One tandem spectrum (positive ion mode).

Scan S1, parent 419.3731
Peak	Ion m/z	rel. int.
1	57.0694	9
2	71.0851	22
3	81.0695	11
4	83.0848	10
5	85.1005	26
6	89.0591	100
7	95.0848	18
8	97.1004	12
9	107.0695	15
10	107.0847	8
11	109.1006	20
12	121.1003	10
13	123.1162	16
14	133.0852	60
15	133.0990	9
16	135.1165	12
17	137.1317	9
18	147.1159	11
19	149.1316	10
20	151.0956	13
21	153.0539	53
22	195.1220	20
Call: Likely formula C24H50O5 ([M+H]+, ion C24H51O5+). (p = 0.92). Retention 671 s.
Fragment ions: 57.0694: C4H9+ | 71.0851: C5H11+ | 81.0695: C6H9+ | 83.0848: C6H11+ | 85.1005: C6H13+ | 95.0848: C7H11+ | 97.1004: C7H13+ | 107.0695: C4H11O3+ | 107.0847: C8H11+ | 109.1006: C8H13+ | 121.1003: C9H13+ | 123.1162: C9H15+ | 135.1165: C10H15+ | 137.1317: C10H17+ | 147.1159: C11H15+ | 149.1316: C11H17+ | 151.0956: C6H15O4+ | 195.1220: C8H19O5+
Possible structures for C24H50O5 [M+H]+ (probability): 2-[2-[2-(2-hexadecoxyethoxy)ethoxy]ethoxy]ethanol, CCCCCCCCCCCCCCCCOCCOCCOCCOCCO (0.38) | something else (0.62)

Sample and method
Source given for the study: environmental samples
Acquired on: LTQ Orbitrap Elite
Sample: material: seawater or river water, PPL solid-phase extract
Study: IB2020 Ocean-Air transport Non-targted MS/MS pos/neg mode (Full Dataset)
